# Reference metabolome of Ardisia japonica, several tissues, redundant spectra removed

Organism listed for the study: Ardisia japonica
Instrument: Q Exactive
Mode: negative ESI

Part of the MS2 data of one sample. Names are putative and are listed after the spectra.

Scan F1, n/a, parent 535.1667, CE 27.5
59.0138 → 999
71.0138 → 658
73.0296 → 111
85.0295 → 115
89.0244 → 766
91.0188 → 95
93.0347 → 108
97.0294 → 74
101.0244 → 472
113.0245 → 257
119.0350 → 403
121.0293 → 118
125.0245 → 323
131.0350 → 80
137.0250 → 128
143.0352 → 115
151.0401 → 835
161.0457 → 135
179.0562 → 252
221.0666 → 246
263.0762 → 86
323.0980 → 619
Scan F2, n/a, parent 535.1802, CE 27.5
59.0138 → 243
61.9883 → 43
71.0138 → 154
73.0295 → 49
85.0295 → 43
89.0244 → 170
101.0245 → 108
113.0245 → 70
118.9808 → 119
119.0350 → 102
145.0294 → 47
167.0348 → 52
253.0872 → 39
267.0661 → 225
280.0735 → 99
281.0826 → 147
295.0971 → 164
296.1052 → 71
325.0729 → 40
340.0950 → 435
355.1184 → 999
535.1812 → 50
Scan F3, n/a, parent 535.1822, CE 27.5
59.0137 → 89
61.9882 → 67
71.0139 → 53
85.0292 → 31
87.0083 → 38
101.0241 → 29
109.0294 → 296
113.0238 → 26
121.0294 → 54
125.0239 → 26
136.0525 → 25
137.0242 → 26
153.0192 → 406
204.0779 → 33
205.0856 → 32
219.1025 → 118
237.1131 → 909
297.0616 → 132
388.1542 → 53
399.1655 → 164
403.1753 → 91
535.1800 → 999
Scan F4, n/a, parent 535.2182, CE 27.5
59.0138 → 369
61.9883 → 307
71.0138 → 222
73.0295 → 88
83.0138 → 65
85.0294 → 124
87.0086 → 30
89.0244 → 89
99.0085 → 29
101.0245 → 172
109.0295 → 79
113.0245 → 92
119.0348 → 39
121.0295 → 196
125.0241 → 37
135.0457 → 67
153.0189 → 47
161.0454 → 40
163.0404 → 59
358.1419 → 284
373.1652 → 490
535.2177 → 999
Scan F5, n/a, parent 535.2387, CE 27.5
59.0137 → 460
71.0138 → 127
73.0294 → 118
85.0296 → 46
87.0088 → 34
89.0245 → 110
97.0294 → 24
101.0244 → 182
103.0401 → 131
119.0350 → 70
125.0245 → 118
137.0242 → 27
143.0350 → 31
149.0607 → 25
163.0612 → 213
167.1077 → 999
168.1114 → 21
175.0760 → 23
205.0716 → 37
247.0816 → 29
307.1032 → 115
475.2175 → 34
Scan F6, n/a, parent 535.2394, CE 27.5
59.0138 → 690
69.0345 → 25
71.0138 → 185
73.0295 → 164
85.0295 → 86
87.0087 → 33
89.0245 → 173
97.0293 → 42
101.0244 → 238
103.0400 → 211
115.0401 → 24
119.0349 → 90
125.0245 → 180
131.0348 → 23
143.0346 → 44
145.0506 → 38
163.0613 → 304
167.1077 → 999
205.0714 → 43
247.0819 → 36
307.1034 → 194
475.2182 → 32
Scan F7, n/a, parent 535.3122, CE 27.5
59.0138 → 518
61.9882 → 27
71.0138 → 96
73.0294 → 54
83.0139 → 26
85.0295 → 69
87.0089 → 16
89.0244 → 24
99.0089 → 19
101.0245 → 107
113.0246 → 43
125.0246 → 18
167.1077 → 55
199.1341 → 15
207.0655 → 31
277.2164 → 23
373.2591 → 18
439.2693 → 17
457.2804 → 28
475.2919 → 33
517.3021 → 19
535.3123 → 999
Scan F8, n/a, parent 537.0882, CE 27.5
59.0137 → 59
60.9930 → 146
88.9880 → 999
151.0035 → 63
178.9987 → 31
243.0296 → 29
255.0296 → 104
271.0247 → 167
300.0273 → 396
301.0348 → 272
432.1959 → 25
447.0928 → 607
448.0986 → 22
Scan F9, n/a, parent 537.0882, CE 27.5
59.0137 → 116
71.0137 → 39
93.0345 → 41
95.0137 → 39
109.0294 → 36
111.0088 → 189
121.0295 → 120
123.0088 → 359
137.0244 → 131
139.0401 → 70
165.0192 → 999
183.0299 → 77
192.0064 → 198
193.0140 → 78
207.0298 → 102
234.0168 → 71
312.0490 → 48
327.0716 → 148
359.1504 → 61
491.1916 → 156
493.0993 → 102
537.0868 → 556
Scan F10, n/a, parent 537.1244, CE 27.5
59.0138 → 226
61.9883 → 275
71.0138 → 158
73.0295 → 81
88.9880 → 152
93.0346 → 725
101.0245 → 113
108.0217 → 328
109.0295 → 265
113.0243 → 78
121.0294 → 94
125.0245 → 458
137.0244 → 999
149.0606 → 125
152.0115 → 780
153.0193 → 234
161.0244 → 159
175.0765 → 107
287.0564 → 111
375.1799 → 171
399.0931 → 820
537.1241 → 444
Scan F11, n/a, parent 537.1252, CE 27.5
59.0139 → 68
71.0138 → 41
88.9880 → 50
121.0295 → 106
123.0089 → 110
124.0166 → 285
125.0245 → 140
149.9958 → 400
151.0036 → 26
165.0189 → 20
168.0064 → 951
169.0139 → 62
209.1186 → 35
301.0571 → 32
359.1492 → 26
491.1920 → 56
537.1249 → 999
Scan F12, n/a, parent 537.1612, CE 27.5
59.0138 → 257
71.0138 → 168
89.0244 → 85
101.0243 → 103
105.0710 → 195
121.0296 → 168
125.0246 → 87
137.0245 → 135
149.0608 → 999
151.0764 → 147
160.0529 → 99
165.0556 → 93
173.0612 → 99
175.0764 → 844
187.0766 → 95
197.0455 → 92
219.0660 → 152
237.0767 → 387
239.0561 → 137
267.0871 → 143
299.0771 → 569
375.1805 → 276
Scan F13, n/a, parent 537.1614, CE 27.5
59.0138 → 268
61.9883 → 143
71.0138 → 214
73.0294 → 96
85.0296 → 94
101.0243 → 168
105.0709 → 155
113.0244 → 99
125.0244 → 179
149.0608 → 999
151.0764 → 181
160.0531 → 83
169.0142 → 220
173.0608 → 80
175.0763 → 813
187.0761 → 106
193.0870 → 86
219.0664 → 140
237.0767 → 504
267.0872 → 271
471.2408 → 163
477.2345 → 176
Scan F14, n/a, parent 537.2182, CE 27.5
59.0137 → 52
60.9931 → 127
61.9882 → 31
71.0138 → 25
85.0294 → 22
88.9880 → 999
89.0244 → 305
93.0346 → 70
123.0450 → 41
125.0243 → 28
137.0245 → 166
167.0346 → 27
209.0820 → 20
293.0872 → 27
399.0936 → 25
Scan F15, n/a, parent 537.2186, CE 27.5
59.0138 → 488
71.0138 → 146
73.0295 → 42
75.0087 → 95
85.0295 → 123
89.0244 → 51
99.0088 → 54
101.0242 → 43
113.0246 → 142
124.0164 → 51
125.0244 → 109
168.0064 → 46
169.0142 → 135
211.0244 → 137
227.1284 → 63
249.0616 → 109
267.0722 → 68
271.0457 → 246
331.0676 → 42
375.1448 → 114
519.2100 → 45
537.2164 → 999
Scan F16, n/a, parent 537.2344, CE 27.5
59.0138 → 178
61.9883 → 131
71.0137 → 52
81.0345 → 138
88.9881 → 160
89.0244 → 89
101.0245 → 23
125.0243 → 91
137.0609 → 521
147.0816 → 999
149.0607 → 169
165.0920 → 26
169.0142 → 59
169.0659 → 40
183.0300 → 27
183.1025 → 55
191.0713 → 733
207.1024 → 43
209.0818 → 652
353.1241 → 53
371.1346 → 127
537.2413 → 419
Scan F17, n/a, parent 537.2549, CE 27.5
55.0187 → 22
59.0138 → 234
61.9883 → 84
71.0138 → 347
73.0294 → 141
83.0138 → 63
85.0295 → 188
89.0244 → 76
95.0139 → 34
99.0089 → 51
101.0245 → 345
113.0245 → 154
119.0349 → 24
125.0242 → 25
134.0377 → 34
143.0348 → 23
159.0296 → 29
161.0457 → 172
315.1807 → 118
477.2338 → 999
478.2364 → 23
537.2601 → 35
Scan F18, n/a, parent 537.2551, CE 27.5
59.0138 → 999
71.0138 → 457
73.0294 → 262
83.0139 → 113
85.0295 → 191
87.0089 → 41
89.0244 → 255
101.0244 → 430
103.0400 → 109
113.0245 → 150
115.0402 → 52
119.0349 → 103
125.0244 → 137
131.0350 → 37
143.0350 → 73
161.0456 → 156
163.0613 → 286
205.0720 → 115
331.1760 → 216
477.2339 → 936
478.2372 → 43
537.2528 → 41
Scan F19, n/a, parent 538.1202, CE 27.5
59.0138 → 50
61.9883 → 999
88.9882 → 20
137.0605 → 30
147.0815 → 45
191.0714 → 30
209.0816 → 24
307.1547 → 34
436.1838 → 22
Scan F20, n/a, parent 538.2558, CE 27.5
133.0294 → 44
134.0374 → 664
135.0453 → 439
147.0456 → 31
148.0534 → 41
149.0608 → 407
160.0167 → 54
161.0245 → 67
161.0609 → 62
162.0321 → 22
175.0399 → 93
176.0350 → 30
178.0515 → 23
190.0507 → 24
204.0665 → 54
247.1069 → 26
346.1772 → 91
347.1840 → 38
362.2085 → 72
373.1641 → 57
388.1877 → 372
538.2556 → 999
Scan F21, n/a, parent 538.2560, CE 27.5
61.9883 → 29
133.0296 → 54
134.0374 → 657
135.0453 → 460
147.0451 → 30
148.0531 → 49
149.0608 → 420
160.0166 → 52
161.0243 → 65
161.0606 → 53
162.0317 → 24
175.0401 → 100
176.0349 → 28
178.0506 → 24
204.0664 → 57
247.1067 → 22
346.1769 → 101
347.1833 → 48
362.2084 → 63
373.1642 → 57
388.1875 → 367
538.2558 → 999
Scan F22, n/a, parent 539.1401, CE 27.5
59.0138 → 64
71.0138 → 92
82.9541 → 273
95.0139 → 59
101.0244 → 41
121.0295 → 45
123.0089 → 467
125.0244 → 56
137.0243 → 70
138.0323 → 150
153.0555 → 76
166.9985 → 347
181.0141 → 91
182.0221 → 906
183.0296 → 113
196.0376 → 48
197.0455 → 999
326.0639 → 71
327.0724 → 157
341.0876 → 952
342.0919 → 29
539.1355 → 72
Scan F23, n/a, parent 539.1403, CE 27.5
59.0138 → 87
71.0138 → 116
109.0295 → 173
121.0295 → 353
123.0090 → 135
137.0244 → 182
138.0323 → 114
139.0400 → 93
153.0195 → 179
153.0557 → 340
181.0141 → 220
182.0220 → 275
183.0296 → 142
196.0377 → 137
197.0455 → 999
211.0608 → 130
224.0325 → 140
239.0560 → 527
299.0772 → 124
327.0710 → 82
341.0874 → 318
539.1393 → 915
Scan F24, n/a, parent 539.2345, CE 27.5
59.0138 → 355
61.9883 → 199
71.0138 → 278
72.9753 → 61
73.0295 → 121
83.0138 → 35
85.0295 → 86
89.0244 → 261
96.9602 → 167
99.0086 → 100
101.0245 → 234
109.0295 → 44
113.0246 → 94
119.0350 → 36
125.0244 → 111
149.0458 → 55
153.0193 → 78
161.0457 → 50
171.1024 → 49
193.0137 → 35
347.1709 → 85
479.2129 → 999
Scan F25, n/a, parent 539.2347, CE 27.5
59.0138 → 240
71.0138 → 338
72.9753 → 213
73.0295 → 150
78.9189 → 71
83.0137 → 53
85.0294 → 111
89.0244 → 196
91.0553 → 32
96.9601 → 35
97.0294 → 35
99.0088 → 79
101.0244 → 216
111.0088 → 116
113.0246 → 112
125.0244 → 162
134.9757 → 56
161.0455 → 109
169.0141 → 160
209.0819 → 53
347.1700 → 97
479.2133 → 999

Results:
F1 (535.1667): The ion is C22H31O15-.
F2 (535.1802): Assigned ions: 355.1184 C20H19O6-, 59.0138 C2H3O2-. Likely formula C26H32O12 ([M-H]-, ion C26H31O12-). (p = 0.93)
F3 (535.1822): Fragment formulas: 399.1655 C19H27O9-, 237.1131 C13H17O4-, 153.0192 C7H5O4-, 109.0294 C6H5O2-. Likely formula C26H32O12 ([M-H]-, ion C26H31O12-). (p = 0.99)
F4 (535.2182): The ion is C27H35O11-.
F5 (535.2387): The ion is C24H39O13-.
Possible structures for C22H36O11 [M+CH3COO]- (probability): CC(C)=CCCC(C)=CC(=O)OC1OC(COC2OC(C)C(O)C(O)C2O)C(O)C(O)C1O (0.19); not listed (0.81)
F6 (535.2394): Assigned ions: 167.1077 C10H15O2-, 163.0613 C6H11O5-, 59.0138 C2H3O2-. The ion is C24H39O13-. (p = 1.00)
F7 (535.3122): Likely formula C26H48O11 ([M-H]-, ion C26H47O11-). (p = 0.94)
F8 (537.0882): Best ion formula, uncertain: C23H21O15-.
F9 (537.0882): Peaks explained: 165.0192 C8H5O4-, 111.0088 C5H3O3-. Best ion formula, uncertain: C23H21O15-. (p = 0.84)
F10 (537.1244): The ion is C24H25O14-.
F11 (537.1252): Likely formula C24H26O14 ([M-H]-, ion C24H25O14-). (p = 0.86)
F12 (537.1612): The ion is C25H29O13-. (p = 0.98)
F13 (537.1614): The ion is C25H29O13-.
F14 (537.2182): Formula only (level 4): ion C23H37O14-; adduct uncertain.
F15 (537.2186): Peaks explained: 271.0457 C11H11O8-, 113.0246 C5H5O3-, 71.0138 C3H3O2-, 59.0138 C2H3O2-. The ion is C23H37O14-. (p = 1.00)
F16 (537.2344): Fragments: 209.0818 C11H13O4-, 191.0713 C11H11O3-, 149.0607 C9H9O2-, 147.0816 C10H11O-, 137.0609 C8H9O2-, 59.0138 C2H3O2-. The ion is C27H37O11-. (p = 0.96)
F17 (537.2549): The ion is C24H41O13-. (p = 1.00)
F18 (537.2551): The ion is C24H41O13-.
F19 (538.1202): Assigned ions: 147.0815 C10H11O-, 59.0138 C2H3O2-. Formula only (level 4): ion C23H24NO14-; adduct uncertain.
F20 (538.2558): The ion is C29H36N3O7-.
F21 (538.2560): Main product ions: 388.1875 C20H26N3O5-, 346.1769 C18H24N3O4-, 149.0608 C9H9O2-, 135.0453 C8H7O2-. The ion is C29H36N3O7-. (p = 1.00)
F22 (539.1401): The ion is C24H27O14-.
F23 (539.1403): The ion is C24H27O14-. (p = 1.00)
F24 (539.2345): Peaks explained: 479.2129 C21H35O12-, 101.0245 C4H5O3-, 89.0244 C3H5O3-, 73.0295 C3H5O2-, 71.0138 C3H3O2-, 59.0138 C2H3O2-. The ion is C23H39O14-. (p = 0.99)
F25 (539.2347): Likely formula C21H36O12 ([M+CH3COO]-, ion C23H39O14-).
